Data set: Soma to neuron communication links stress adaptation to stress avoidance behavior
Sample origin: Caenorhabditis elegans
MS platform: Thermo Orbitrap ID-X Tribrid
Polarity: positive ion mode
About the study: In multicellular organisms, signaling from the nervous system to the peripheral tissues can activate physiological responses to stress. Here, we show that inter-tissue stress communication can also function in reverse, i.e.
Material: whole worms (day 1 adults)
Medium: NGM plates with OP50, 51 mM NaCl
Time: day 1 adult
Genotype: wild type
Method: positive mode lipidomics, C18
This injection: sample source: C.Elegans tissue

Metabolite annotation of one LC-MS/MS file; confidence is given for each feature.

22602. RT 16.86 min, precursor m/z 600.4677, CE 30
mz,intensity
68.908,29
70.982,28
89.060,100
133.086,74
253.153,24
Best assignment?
[M+NH4]+ of C30H62O10: Polidocanol, CCCCCCCCCCCCOCCOCCOCCOCCOCCOCCOCCOCCOCCO, or an isomer much like it. Class: Organooxygen compounds.
Assigned peaks: 89.060 C4H9O2+; 133.086 C6H13O3+
Candidates for C30H62O10 [M+NH4]+, with the chance of each: 43% Polidocanol, CCCCCCCCCCCCOCCOCCOCCOCCOCCOCCOCCOCCOCCO; 17% CCCCCCOCCOCCOCCOCCOCCOCCOCCOCCOCCOCCCCCC; 12% CCCCCCCOCCOCCOCCOCCOCCOCCOCCOCCOCCOCCCCC; 3% CCCCCCCCOCCOCCOCCOCCOCCOCCOCCOCCOCCOCCCC; 25% none of these

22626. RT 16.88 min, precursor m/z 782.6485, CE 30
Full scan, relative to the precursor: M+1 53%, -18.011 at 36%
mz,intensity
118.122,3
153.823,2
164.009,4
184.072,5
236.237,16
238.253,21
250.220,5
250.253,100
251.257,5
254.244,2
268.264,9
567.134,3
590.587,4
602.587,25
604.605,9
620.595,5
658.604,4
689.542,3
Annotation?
C46H88NO8+; most likely C46H87NO8 as [M+H]+. No structure assigned.
Assigned peaks: 236.237 C16H30N+; 238.253 C16H32N+; 250.253 C17H32N+; 268.264 C17H34NO+; 590.587 C39H76NO2+; 602.587 C40H76NO2+; 620.595 C40H78NO3+

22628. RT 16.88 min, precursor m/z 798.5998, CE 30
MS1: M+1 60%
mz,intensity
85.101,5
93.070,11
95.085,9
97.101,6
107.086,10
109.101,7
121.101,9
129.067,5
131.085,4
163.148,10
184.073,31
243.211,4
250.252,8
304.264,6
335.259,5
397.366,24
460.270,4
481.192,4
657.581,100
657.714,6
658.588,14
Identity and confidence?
Ion formula C45H85NO8P+; adduct and structure open. Class: Glycerophospholipids.
Assigned peaks: 85.101 C6H13+; 93.070 C7H9+; 95.085 C7H11+; 97.101 C7H13+; 107.086 C8H11+; 109.101 C8H13+; 121.101 C9H13+; 163.148 C12H19+; 184.073 C5H15NO4P+; 250.252 C17H32N+; 304.264 C20H34NO+; 397.366 C25H49O3+; 657.581 C43H77O4+; 658.588 C39H81NO4P+

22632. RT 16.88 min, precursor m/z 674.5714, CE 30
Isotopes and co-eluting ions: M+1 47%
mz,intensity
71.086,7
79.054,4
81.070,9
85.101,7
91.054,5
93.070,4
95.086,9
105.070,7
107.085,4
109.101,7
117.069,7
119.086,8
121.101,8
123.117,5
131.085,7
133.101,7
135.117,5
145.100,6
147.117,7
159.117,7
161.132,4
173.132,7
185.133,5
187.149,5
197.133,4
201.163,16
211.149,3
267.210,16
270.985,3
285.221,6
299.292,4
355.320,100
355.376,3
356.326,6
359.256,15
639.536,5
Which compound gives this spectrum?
diacylglycerol; DG 19:0_20:5; C42H72O5; [M+NH4]+.
Assigned peaks: 71.086 C5H11+; 81.070 C6H9+; 85.101 C6H13+; 91.054 C7H7+; 93.070 C7H9+; 95.086 C7H11+; 105.070 C8H9+; 107.085 C8H11+; 109.101 C8H13+; 117.069 C9H9+; 119.086 C9H11+; 121.101 C9H13+; 123.117 C9H15+; 131.085 C10H11+; 133.101 C10H13+; 135.117 C10H15+; 145.100 C11H13+; 147.117 C11H15+; 159.117 C12H15+; 173.132 C13H17+; 185.133 C14H17+; 187.149 C14H19+; 197.133 C15H17+; 201.163 C15H21+; 267.210 C20H27+; 285.221 C20H29O+; 355.320 C22H43O3+

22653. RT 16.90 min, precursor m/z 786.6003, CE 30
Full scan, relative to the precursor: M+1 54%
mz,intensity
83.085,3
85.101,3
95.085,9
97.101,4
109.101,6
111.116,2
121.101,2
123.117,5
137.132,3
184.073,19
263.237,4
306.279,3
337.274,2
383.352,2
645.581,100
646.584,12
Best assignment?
Ion formula C44H85NO8P+; adduct and structure open. Class: Glycerophospholipids.
Assigned peaks: 95.085 C7H11+; 97.101 C7H13+; 109.101 C8H13+; 123.117 C9H15+; 184.073 C5H15NO4P+; 263.237 C18H31O+; 645.581 C42H77O4+

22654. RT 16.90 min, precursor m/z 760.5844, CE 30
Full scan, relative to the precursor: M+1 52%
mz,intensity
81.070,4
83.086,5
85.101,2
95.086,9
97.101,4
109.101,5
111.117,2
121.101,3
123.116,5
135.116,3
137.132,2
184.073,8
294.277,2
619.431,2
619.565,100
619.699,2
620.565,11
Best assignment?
Ion formula C42H83NO8P+; adduct and structure open. Class: Glycerophospholipids.
Assigned peaks: 83.086 C6H11+; 95.086 C7H11+; 97.101 C7H13+; 109.101 C8H13+; 123.116 C9H15+; 184.073 C5H15NO4P+; 619.565 C40H75O4+

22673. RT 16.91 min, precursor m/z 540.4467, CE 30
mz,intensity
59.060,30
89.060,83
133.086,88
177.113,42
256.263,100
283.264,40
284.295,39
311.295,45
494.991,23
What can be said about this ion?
Ion formula C28H62NO8+; adduct and structure open.
Assigned peaks: 256.263 C16H34NO+

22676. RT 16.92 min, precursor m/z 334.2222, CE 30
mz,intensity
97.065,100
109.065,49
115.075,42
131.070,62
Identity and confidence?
Ion formula C16H32NO6+; adduct and structure open.
Assigned peaks: 97.065 C6H9O+; 109.065 C7H9O+; 115.075 C6H11O2+; 131.070 C6H11O3+

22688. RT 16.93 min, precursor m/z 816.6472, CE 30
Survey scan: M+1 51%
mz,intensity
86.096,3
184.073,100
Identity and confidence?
C46H91NO8P+; most likely C46H90NO8P as [M+H]+. No structure assigned.
Assigned peaks: 184.073 C5H15NO4P+

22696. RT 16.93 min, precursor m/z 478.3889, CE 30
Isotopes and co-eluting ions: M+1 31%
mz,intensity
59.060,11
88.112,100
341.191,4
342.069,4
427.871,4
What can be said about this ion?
Ion formula C29H52NO4+; adduct and structure open.
Assigned peaks: 88.112 C5H14N+

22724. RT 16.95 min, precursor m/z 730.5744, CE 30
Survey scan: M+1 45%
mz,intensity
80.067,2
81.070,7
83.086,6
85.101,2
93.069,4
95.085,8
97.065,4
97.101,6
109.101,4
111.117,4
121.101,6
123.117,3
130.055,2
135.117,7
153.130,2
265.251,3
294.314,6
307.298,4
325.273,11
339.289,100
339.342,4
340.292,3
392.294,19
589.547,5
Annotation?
Ion formula C41H81NO7P+; adduct and structure open. Class: Glycerophospholipids.
Assigned peaks: 81.070 C6H9+; 83.086 C6H11+; 95.085 C7H11+; 97.101 C7H13+; 111.117 C8H15+; 121.101 C9H13+; 135.117 C10H15+; 294.314 C20H40N+; 325.273 C20H37O3+; 339.289 C21H39O3+; 392.294 C27H38NO+

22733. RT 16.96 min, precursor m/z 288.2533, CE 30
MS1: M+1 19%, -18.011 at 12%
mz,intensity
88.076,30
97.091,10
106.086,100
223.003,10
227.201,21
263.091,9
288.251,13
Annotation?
[M+H]+ of C16H33NO3: Lauryl diethanolamide, CCCCCCCCCCCC(=O)N(CCO)CCO, or an isomer much like it. Class: Fatty Acyls.
Assigned peaks: 88.076 C4H10NO+; 106.086 C4H12NO2+; 288.251 C16H34NO3+ precursor
Candidates for C16H33NO3 [M+H]+, with the chance of each: 16% Lauryl diethanolamide, CCCCCCCCCCCC(=O)N(CCO)CCO; 84% none of these

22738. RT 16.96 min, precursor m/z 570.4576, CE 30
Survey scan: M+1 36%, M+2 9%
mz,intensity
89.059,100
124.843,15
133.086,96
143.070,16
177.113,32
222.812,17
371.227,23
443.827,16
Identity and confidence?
C29H64NO9+; most likely C29H60O9 as [M+NH4]+. No structure assigned. Class: Organooxygen compounds.
Assigned peaks: 89.059 C4H9O2+; 133.086 C6H13O3+; 143.070 C7H11O3+; 177.113 C8H17O4+; 371.227 C16H35O9+
Candidates for C29H60O9 [M+NH4]+, with the chance of each: 26% CCCCCCCCCCCC(C)OCCOCCOCCOCCOCCOCCOCCOCCO; 14% CCCCCCCCCCCCCOCCOCCOCCOCCOCCOCCOCCOCCO; 4% CCCCCCCCCCC(CC)OCCOCCOCCOCCOCCOCCOCCOCCO (in silico); 3% CCCCCCC(CCCCCC)OCCOCCOCCOCCOCCOCCOCCOCCO (in silico); 53% none of these

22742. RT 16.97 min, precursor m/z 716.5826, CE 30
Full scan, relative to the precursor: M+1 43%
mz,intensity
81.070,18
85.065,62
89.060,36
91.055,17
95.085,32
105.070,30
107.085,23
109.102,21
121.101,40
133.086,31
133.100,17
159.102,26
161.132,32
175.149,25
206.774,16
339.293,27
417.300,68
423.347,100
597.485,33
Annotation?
Best ion formula, uncertain: C44H78NO6+.
Assigned peaks: 81.070 C6H9+; 85.065 C5H9O+; 91.055 C7H7+; 95.085 C7H11+; 105.070 C8H9+; 107.085 C8H11+; 109.102 C8H13+; 121.101 C9H13+; 133.100 C10H13+; 159.102 C8H15O3+; 161.132 C12H17+; 417.300 C26H41O4+; 423.347 C26H47O4+; 597.485 C39H65O4+

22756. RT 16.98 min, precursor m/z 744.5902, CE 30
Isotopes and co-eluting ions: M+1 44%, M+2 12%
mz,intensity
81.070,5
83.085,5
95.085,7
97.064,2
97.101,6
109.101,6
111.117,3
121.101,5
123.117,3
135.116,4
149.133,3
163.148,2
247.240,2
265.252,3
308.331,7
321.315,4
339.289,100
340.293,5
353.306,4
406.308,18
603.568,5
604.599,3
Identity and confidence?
C42H83NO7P+; most likely C42H82NO7P as [M+H]+. No structure assigned. Class: Glycerophospholipids.
Assigned peaks: 81.070 C6H9+; 83.085 C6H11+; 95.085 C7H11+; 97.101 C7H13+; 109.101 C8H13+; 121.101 C9H13+; 135.116 C10H15+; 308.331 C21H42N+; 339.289 C21H39O3+; 406.308 C28H40NO+; 603.568 C40H75O3+

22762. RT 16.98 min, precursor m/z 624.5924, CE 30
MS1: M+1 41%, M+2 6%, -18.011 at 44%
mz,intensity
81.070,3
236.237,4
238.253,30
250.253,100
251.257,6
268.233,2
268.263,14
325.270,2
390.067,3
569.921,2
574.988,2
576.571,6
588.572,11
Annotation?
Ion formula C39H78NO4+; adduct and structure open.
Assigned peaks: 236.237 C16H30N+; 238.253 C16H32N+; 250.253 C17H32N+; 268.263 C17H34NO+; 576.571 C38H74NO2+ (loss of CH4O2); 588.572 C39H74NO2+ (loss of 2 H2O)

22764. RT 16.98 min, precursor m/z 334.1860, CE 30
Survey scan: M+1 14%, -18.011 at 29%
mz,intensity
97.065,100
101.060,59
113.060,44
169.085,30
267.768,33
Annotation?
Best ion formula, uncertain: C15H28NO7+.
Assigned peaks: 97.065 C6H9O+; 101.060 C5H9O2+; 113.060 C6H9O2+; 169.085 C9H13O3+

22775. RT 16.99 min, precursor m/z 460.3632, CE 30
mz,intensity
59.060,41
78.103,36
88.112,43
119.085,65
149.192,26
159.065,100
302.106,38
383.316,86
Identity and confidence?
Ion formula C25H50NO6+; adduct and structure open.
Assigned peaks: 119.085 C9H11+; 159.065 C7H11O4+; 383.316 C23H43O4+ (loss of C2H7NO2)
